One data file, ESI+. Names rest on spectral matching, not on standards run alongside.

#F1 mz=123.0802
55.018 26 C3H3O+
55.055 44 C4H7+
67.054 318 C5H7+
79.054 315 C6H7+
80.050 44
80.058 16
81.034 25 C5H5O+
81.045 77
81.070 235 C6H9+
93.070 86 C7H9+
95.049 138 C6H7O+
95.085 440 C7H11+
96.044 34
96.081 34
96.088 15
100.024 18
105.070 94 C8H9+
123.080 999 C8H11O+ (precursor)
The ion is C8H11O+. Confidence 1.00. tR 144 s.

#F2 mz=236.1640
103.054 22
117.070 21
123.044 27
131.049 130
137.059 42 C8H9O2+
145.064 94
149.059 999 C9H9O2+
150.063 37
159.080 25
163.075 362 C10H11O2+
177.091 35
219.138 507 C14H19O2+
220.141 31
236.164 402 C14H22NO2+ (precursor)
The ion is C14H22NO2+. Class: Tetrahydroisoquinolines. Confidence 1.00. tR 160 s.

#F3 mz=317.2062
70.065 96 C4H8N+
72.081 31
84.044 38
84.081 999 C5H10N+
86.096 48 C5H12N+
107.049 50 C7H7O+
120.080 51 C8H10N+
129.102 80 C6H13N2O+
130.086 93 C6H12NO2+
146.060 52 C9H8NO+
147.113 27
158.118 27
236.164 35
253.191 53 C14H25N2O2+
254.175 203 C14H24NO3+
317.208 219 C15H29N2O5+ (precursor)
Ion formula probably C15H29N2O5+. Confidence 0.83. tR 145 s.
Chance of each structure for C15H28N2O5 [M+H]+: 9-[[(5S)-5-amino-5-carboxypentyl]amino]-9-oxononanoic acid, NC(CCCCNC(=O)CCCCCCCC(=O)O)C(=O)O: 0.34 | 9-[[(1S)-5-amino-1-carboxypentyl]amino]-9-oxononanoic acid, NCCCCC(NC(=O)CCCCCCCC(=O)O)C(=O)O (in silico): 0.08 | other: 0.58

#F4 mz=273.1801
69.070 108 C5H9+
70.065 201 C4H8N+
81.045 83 C4H5N2+
84.081 257 C5H10N+
114.055 157 C5H8NO2+
130.065 139 C9H8N+
142.050 111 C6H8NO3+
160.060 189 C6H10NO4+
193.122 102 C12H17O2+
210.149 81 C12H20NO2+
211.129 124
219.149 279 C13H19N2O+
226.180 865
227.184 218
237.160 201 C13H21N2O2+
254.174 92
255.170 936 C13H23N2O3+
273.181 999 C13H25N2O4+ (precursor)
Ion formula probably C13H25N2O4+. Confidence 0.56. tR 151 s.

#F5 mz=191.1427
69.070 49 C5H9+
95.085 84 C7H11+
105.070 71 C8H9+
107.085 108 C8H11+
109.065 56 C7H9O+
119.085 68 C9H11+
121.065 54 C8H9O+
121.101 90 C9H13+
131.085 411 C10H11+
133.101 77 C10H13+
135.080 112 C9H11O+
145.101 250 C11H13+
146.060 142
147.117 60 C11H15+
149.096 140 C10H13O+
163.111 69 C11H15O+
173.132 342 C13H17+
191.141 999 C13H19O+ (precursor)
The ion is C13H19O+. Confidence 0.97. tR 139 s.

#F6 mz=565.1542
271.060 201 C15H11O5+
295.059 689 C17H11O5+
307.059 396 C18H11O5+
321.075 215
325.070 789 C18H13O6+
337.070 522 C19H13O6+
349.070 701
361.070 281
363.086 180
379.081 999
391.081 670
397.091 214 C21H17O8+
403.081 177 C23H15O7+
409.091 675
427.102 517 C22H19O9+
433.091 323 C24H17O8+
481.112 216 C25H21O10+
511.122 324 C26H23O11+
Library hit: Isoschaftoside; C26H28O14; [M+H]+; O=c1cc(-c2ccc(O)cc2)oc2c(C3OC(CO)C(O)C(O)C3O)c(O)c(C3OCC(O)C(O)C3O)c(O)c12. The spectrum does not separate it from Schaftoside (O=c1cc(-c2ccc(O)cc2)oc2c(C3OCC(O)C(O)C3O)c(O)c(C3OC(CO)C(O)C(O)C3O)c(O)c12). tR 160 s.

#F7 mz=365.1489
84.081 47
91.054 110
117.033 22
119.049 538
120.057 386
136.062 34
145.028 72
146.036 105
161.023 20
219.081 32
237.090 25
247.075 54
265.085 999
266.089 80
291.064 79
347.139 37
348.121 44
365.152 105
Not annotated. tR 163 s.

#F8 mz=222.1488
55.055 23
83.085 32 C6H11+
84.081 28
105.070 27
106.065 40 C7H8N+
108.081 62 C7H10N+
119.085 24
120.080 25
147.044 68
149.059 25
149.096 22
163.076 64 C10H11O2+
163.111 27
176.143 102 C12H18N+
180.021 41
204.138 755 C13H18NO+
205.141 39
222.149 999 C13H20NO2+ (precursor)
The ion is C13H20NO2+. Confidence 0.96. tR 152 s.

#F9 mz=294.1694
120.081 56 C8H10N+
123.044 59 C7H7O2+
131.049 74 C9H7O+
137.060 80 C8H9O2+
145.065 51 C10H9O+
147.044 64 C9H7O2+
149.060 707 C9H9O2+
161.060 61 C10H9O2+
163.075 198 C10H11O2+
164.070 72 C9H10NO2+
165.054 325 C9H9O3+
173.059 39
175.075 68 C11H11O2+
241.122 90 C16H17O2+
259.132 98 C16H19O3+
276.158 50 C16H22NO3+
277.143 117 C16H21O4+
294.169 999 C16H24NO4+ (precursor)
Ion formula probably C16H24NO4+. Confidence 0.72. tR 141 s.

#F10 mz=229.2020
70.065 46 C4H8N+
84.081 38 C5H10N+
86.060 59 C4H8NO+
86.096 34 C5H12N+
87.044 49
98.060 47 C5H8NO+
109.101 18
112.112 60 C7H14N+
113.071 179 C5H9N2O+
116.071 60
127.032 29
129.138 22
144.138 21
155.118 768 C8H15N2O+
156.121 25
172.144 32 C8H18N3O+
212.178 161
229.202 999 C11H25N4O+ (precursor)
C11H25N4O+; most likely C11H24N4O as [M+H]+. No structure assigned. Confidence 0.90. tR 158 s.
Chance of each structure for C11H24N4O [M+H]+: NCCCNCCCCN1CCCNC1=O (in silico): 0.15 | N-(3-aminopropyl)-N'-(3-isocyanatopropyl)butane-1,4-diamine, NCCCNCCCCNCCCN=C=O: 0.03 | other: 0.82

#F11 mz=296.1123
84.044 23
84.081 33
85.028 223 C4H5O2+
120.081 999 C8H10N+
121.084 42
122.071 21
131.034 28
131.049 29
149.060 20
166.086 339 C9H12NO2+
186.092 35
250.107 36
C14H18NO6+; most likely C14H17NO6 as [M+H]+. No structure assigned. Class: Carboxylic acids and derivatives. Confidence 0.99. tR 153 s.
Chance of each structure for C14H17NO6 [M+H]+: O=C(CCC(O)C(=O)O)NC(Cc1ccccc1)C(=O)O (in silico): 0.20 | 2-[[(1R)-1-carboxy-2-phenylethyl]amino]pentanedioic acid, O=C(O)CCC(NC(Cc1ccccc1)C(=O)O)C(=O)O: 0.03 | other: 0.77

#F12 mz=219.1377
103.054 61 C8H7+
117.070 67 C9H9+
123.044 34
131.049 287 C9H7O+
131.085 28
144.138 22
145.065 186 C10H9O+
149.060 999 C9H9O2+
150.063 32
159.080 52 C11H11O+
163.075 389 C10H11O2+
177.091 58 C11H13O2+
219.138 379 C14H19O2+ (precursor)
The ion is C14H19O2+. Confidence 0.99. tR 161 s.

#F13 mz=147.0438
84.081 25
91.054 407 C7H7+
119.049 999 C8H7O+
119.085 34
120.052 45
147.044 713 C9H7O2+ (precursor)
The ion is C9H7O2+. Possibly formed in the source. Confidence 1.00. tR 157 s.

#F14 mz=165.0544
91.054 71 C7H7+
119.049 270 C8H7O+
119.085 36
120.081 100
147.044 999 C9H7O2+
147.080 39
148.047 44
165.055 36 C9H9O3+ (precursor)
Ion C9H9O3+; neutral C9H8O3, RDBE 6; structure open. tR 157 s.

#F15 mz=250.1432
55.055 16 C4H7+
67.054 28 C5H7+
69.070 15 C5H9+
71.086 343 C5H11+
81.070 19 C6H9+
84.081 14 C5H10N+
85.028 27 C4H5O2+
87.044 19 C4H7O2+
99.080 228 C6H11O+
120.081 72 C8H10N+
124.039 92 C6H6NO2+
127.112 298 C8H15O+
165.139 18
177.091 31 C11H13O2+
186.091 62 C12H12NO+
204.103 18 C12H14NO2+
205.086 19 C12H13O3+
250.143 999 C14H20NO3+ (precursor)
The ion is C14H20NO3+. Confidence 0.96. tR 165 s.

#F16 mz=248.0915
84.081 44 C5H10N+
95.086 48 C7H11+
112.112 77
118.086 36
119.049 89 C8H7O+
120.081 57 C8H10N+
123.044 128 C7H7O2+
146.036 54
147.044 75 C9H7O2+
155.118 38
156.080 40 C11H10N+
165.055 104 C9H9O3+
188.128 45
200.070 39
202.086 999 C12H12NO2+
203.090 67
230.175 137
248.091 47 C13H14NO4+ (precursor)
C13H14NO4+; most likely C13H13NO4 as [M+H]+. No structure assigned. Confidence 0.81. tR 154 s.
Chance of each structure for C13H13NO4 [M+H]+: 2-(but-2-ynoylamino)-3-(4-hydroxyphenyl)propanoic acid, CC#CC(=O)NC(Cc1ccc(O)cc1)C(=O)O: 0.22 | other: 0.78

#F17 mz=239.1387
84.044 594 C4H6NO+
84.081 166 C5H10N+
91.054 45 C7H7+
124.039 84 C6H6NO2+
129.066 238 C5H9N2O2+
130.087 71 C6H12NO2+
134.096 999 C9H12N+
144.080 58 C10H10N+
148.112 86 C10H14N+
153.139 77 C9H17N2+
175.123 382 C11H15N2+
176.107 114 C11H14NO+
193.134 83 C11H17N2O+
197.128 409 C10H17N2O2+
211.144 85 C11H19N2O2+
221.094 215
221.128 535 C12H17N2O2+
239.139 207 C12H19N2O3+ (precursor)
The ion is C12H19N2O3+. Confidence 0.99. tR 137 s.

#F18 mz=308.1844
123.044 57 C7H7O2+
131.049 88 C9H7O+
137.059 82 C8H9O2+
145.065 70 C10H9O+
147.044 62 C9H7O2+
149.060 803 C9H9O2+
161.059 58 C10H9O2+
163.075 272 C10H11O2+
165.054 123 C9H9O3+
173.059 59
175.075 94 C11H11O2+
177.091 41 C11H13O2+
189.091 38 C12H13O2+
255.137 78 C17H19O2+
273.148 170 C17H21O3+
290.174 46 C17H24NO3+
291.158 121 C17H23O4+
308.185 999 C17H26NO4+ (precursor)
The ion is C17H26NO4+. Confidence 0.99. tR 162 s.

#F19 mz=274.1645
70.065 76 C4H8N+
84.081 64 C5H10N+
110.071 42
126.055 51 C6H8NO2+
127.098 100
131.049 47 C9H7O+
132.081 53 C9H10N+
146.060 89 C9H8NO+
147.044 130 C9H7O2+
188.070 135
192.138 43 C12H18NO+
196.133 97 C11H18NO2+
210.149 741 C12H20NO2+
214.143 90 C11H20NO3+
228.159 999 C12H22NO3+
229.163 54
255.124 75
274.164 270 C13H24NO5+ (precursor)
C13H24NO5+; most likely C13H23NO5 as [M+H]+. No structure assigned. Confidence 0.99. tR 137 s.

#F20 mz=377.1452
57.034 78 C3H5O+
61.029 28 C2H5O2+
69.034 130 C4H5O+
71.013 34 C3H3O2+
71.049 42 C4H7O+
73.029 27 C3H5O2+
75.044 32 C3H7O2+
81.034 40 C5H5O+
99.044 93 C5H7O2+
117.054 21 C5H9O3+
172.087 101 C10H10N3+
200.081 40 C11H10N3O+
216.077 70 C11H10N3O2+
243.087 999 C12H11N4O2+
244.091 53
359.135 50 C17H19N4O5+
377.145 861 C17H21N4O6+ (precursor)
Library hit: Riboflavin; C17H20N4O6; [M+H]+; Cc1cc2nc3c(=O)[nH]c(=O)nc-3n(CC(O)C(O)C(O)CO)c2cc1C. Compound class: Organoheterocyclic compounds / Pteridines and derivatives. tR 150 s.

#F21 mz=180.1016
57.034 161 C3H5O+
69.034 147 C4H5O+
71.049 76 C4H7O+
79.054 158 C6H7+
86.060 57 C4H8NO+
95.049 96 C6H7O+
105.033 999 C7H5O+
106.037 176
110.060 56 C6H8NO+
112.076 361 C6H10NO+
120.081 147 C8H10N+
121.065 39
123.044 233 C7H7O2+
134.096 59 C9H12N+
138.091 308 C8H12NO+
152.107 102 C9H14NO+
162.091 841 C10H12NO+
180.102 705 C10H14NO2+ (precursor)
The ion is C10H14NO2+. Confidence 1.00. tR 151 s.

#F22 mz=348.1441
70.065 93 C4H8N+
84.081 77 C5H10N+
86.096 54 C5H12N+
118.086 43 C5H12NO2+
124.075 43 C7H10NO+
134.060 45 C8H8NO+
136.062 50
136.076 60 C8H10NO+
137.060 117 C8H9O2+
152.070 197 C8H10NO2+
164.070 55 C9H10NO2+
176.070 40
192.065 150 C10H10NO3+
193.072 46
312.122 117 C18H18NO4+
330.133 999 C18H20NO5+
331.135 107
348.144 715 C18H22NO6+ (precursor)
C18H22NO6+; most likely C18H21NO6 as [M+H]+. No structure assigned. Confidence 0.77. tR 142 s.

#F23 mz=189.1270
69.034 35 C4H5O+
105.070 43 C8H9+
119.085 90 C9H11+
131.085 28 C10H11+
133.101 34 C10H13+
143.085 46 C11H11+
145.101 126 C11H13+
146.060 18
147.080 61 C10H11O+
147.117 144 C11H15+
156.093 277 C12H12+•
159.117 133 C12H15+
161.096 36 C11H13O+
161.132 26
171.117 679 C13H15+
172.120 42
174.104 65
189.127 999 C13H17O+ (precursor)
The ion is C13H17O+. Confidence 1.00. tR 145 s.

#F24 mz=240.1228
58.066 27
69.070 29 C5H9+
70.065 21
72.081 19
84.044 25
84.081 46 C5H10N+
111.044 22
126.055 208 C6H8NO2+
148.112 43 C10H14N+
149.096 22
175.123 47
194.117 685 C11H16NO2+
195.121 39
197.045 47
211.144 34
222.111 47 C12H16NO3+
223.181 17
240.123 999 C12H18NO4+ (precursor)
C12H18NO4+; most likely C12H17NO4 as [M+H]+. No structure assigned. Class: Carboxylic acids and derivatives. Confidence 0.96. tR 141 s.

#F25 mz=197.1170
83.049 52 C5H7O+
91.054 73 C7H7+
93.070 131 C7H9+
105.070 76 C8H9+
107.085 441 C8H11+
119.085 51 C9H11+
121.065 46 C8H9O+
133.101 415 C10H13+
135.117 552 C10H15+
137.060 45 C8H9O2+
137.096 44 C9H13O+
138.128 48
151.112 65 C10H15O+
161.096 314 C11H13O+
175.028 40
179.106 999 C11H15O2+
180.110 52
197.117 693 C11H17O3+ (precursor)
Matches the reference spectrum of Loliolide. Formula C11H16O3, ion [M+H]+, structure CC1(C)CC(O)CC2(C)OC(=O)C=C12. Belongs to Benzofurans. tR 166 s.

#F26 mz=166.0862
55.055 100 C4H7+
79.054 50 C6H7+
83.049 146 C5H7O+
83.086 62 C6H11+
91.054 74 C7H7+
93.070 67 C7H9+
95.049 56 C6H7O+
105.070 76 C8H9+
107.085 95 C8H11+
109.101 52
119.049 68 C8H7O+
119.085 89
120.081 999 C8H10N+
121.101 59
123.044 52 C7H7O2+
147.044 225
147.080 62
166.085 93 C9H12NO2+ (precursor)
C9H12NO2+; most likely C9H11NO2 as [M+H]+. No structure assigned. Confidence 1.00. tR 156 s.
Chance of each structure for C9H11NO2 [M+H]+: Phenylalanine, NC(Cc1ccccc1)C(=O)O: 0.48 | 2-amino-2-cyclohepta-2,4,6-trien-1-ylacetic acid, NC(C(=O)O)C1C=CC=CC=C1: 0.07 | 2,3,3a,7a-tetrahydro-1H-indole-2-carboxylic acid, O=C(O)C1CC2C=CC=CC2N1: 0.04 | other: 0.41

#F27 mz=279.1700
70.065 42 C4H8N+
84.081 23
86.096 90 C5H12N+
108.044 59 C6H6NO+
120.081 999 C8H10N+
121.084 31
124.087 111
132.102 40 C6H14NO2+
156.011 92
204.044 210
221.080 68
233.165 30
279.170 65 C15H23N2O3+ (precursor)
C15H23N2O3+; most likely C15H22N2O3 as [M+H]+. No structure assigned. Class: Carboxylic acids and derivatives. Confidence 0.98. tR 148 s.
Chance of each structure for C15H22N2O3 [M+H]+: H-Phe-Leu-OH, CC(C)CC(NC(=O)C(N)Cc1ccccc1)C(=O)O: 0.06 | Phenylalanylisoleucine, CCC(C)C(NC(=O)C(N)Cc1ccccc1)C(=O)O: 0.04 | other: 0.90

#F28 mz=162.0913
85.028 33
91.054 35 C7H7+
103.054 31 C8H7+
105.070 66 C8H9+
107.049 24 C7H7O+
107.085 26 C8H11+
117.070 35 C9H9+
119.085 44 C9H11+
120.081 257 C8H10N+
131.049 44 C9H7O+
133.101 32
134.060 54 C8H8NO+
134.096 95 C9H12N+
135.044 58
144.044 30
144.080 53 C10H10N+
145.028 34
162.091 999 C10H12NO+ (precursor)
The ion is C10H12NO+. Confidence 0.99. tR 152 s.

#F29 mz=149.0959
55.018 60 C3H3O+
67.054 33 C5H7+
79.054 167 C6H7+
81.070 24 C6H9+
91.054 150 C7H7+
92.057 22
93.070 257 C7H9+
95.049 23 C6H7O+
105.070 237 C8H9+
107.049 125 C7H7O+
107.085 366 C8H11+
119.085 36 C9H11+
120.052 29
121.065 82 C8H9O+
121.101 159 C9H13+
129.070 22
131.085 249 C10H11+
149.096 999 C10H13O+ (precursor)
The ion is C10H13O+. Confidence 1.00. tR 144 s.

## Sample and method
Source given for the study: C57BL/6N
Acquired on: Q Exactive
Sample metadata: method: C18 reverse phase, positive mode, Q Exactive; extract: methanol-water (1:1); material: control food; latitude and longitude as deposited: 42.06 N, 87.67 W; time: necropsy
Dataset: ONR Primary - Stool
